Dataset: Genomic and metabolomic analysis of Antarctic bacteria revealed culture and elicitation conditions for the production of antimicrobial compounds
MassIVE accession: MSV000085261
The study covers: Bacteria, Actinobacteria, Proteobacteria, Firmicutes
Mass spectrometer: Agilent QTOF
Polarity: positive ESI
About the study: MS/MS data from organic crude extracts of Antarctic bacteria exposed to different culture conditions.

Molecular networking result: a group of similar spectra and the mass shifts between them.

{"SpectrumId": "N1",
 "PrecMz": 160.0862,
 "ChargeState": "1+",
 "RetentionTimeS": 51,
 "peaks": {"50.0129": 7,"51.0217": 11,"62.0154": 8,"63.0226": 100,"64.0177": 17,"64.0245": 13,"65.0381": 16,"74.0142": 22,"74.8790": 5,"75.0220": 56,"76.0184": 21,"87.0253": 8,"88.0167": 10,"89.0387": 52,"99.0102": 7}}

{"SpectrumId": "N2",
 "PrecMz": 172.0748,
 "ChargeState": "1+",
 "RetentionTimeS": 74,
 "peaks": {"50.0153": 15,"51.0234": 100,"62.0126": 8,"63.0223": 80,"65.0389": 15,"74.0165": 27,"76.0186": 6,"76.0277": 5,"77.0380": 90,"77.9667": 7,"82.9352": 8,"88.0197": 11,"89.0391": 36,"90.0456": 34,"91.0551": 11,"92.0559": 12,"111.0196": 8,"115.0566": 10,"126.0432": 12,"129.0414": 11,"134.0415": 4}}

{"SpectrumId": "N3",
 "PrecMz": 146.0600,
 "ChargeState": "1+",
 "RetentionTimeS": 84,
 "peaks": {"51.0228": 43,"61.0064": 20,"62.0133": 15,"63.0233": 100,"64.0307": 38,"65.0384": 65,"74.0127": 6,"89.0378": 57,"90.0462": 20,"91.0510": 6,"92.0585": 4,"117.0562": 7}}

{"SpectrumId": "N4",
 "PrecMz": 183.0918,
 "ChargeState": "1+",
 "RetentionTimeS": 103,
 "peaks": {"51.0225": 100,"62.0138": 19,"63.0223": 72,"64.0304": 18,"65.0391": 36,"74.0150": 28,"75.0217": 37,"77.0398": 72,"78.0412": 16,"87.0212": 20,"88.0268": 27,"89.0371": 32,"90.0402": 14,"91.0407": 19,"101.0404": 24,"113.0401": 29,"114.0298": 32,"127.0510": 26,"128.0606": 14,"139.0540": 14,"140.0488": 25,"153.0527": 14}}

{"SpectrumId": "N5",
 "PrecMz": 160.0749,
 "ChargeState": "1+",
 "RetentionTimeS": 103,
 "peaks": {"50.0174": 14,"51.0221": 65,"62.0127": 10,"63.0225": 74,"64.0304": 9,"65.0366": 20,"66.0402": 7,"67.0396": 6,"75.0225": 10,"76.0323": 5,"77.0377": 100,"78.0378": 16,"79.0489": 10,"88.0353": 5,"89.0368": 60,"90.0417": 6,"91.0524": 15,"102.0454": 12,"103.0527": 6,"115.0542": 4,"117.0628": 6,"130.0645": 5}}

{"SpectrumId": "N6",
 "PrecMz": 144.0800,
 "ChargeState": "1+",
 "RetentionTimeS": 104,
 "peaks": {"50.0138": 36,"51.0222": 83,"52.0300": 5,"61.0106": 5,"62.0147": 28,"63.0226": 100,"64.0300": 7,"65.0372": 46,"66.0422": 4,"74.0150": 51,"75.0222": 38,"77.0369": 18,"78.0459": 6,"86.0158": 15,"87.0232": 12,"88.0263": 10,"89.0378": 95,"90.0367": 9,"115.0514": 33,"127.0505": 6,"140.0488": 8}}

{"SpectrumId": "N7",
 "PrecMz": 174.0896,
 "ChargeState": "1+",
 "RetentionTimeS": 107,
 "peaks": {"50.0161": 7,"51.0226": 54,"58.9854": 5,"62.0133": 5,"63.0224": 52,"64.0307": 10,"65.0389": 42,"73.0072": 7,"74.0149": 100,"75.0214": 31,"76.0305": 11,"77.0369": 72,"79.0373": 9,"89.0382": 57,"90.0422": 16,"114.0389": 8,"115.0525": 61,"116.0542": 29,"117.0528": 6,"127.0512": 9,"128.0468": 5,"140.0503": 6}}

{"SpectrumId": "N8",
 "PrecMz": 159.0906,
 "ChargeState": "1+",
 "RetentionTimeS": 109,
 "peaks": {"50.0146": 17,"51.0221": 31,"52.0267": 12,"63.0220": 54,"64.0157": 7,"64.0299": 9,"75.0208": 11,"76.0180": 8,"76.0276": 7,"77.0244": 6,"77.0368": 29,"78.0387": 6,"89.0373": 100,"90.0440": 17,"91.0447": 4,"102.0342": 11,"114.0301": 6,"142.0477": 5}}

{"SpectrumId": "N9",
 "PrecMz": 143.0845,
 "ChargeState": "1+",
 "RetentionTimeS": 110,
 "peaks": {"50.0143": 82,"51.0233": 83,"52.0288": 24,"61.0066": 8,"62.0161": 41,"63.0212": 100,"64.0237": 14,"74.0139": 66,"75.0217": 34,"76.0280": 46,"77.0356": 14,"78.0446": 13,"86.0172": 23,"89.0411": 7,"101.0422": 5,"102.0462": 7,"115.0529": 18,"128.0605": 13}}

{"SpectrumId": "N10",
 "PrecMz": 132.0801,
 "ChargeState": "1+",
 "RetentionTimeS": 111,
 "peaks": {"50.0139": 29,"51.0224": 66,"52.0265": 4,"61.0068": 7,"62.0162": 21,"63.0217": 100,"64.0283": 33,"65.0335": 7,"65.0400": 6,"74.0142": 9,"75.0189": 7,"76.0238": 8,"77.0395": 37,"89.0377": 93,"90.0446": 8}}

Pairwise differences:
N6 - N10: 12.0000 (+C)
N7 - N6: 30.0096 (+CH2O)
N6 - N9: 0.9955 (+N -CH)
N4 - N6: 39.0117 (+C2HN)
N8 - N10: 27.0105 (+CHN)
N3 - N10: 13.9799 (+O -H2)
N5 - N10: 27.9948 (+CO)
N2 - N10: 39.9947 (+C2O)
N1 - N10: 28.0061 (+N2)

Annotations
N6: Tentative: 2-Methylquinoline (C10H9N, [M+H]+), Cc1ccc2ccccc2n1, or a close isomer. (Organoheterocyclic compounds > Quinolines and derivatives)
N10: Composition C9H10N+; not identified further. (p = 1.00)
N7: Composition C11H12NO+; not identified further. (p = 0.98)
N9: N6 +CH -N, so C11H10 as [M+H]+; structure inferred from the neighbour only.
N4: Likely formula C12H10N2 ([M+H]+, ion C12H11N2+).
N8: Composition C10H11N2+; not identified further. (p = 1.00)
N3: Composition C9H8NO+; not identified further. Class: Indoles and derivatives. (p = 1.00)
N5: Composition C10H10NO+; not identified further.
N2: Tentative composition C11H10NO+.
N1: Likely formula C9H9N3 ([M+H]+, ion C9H10N3+). (p = 0.97)
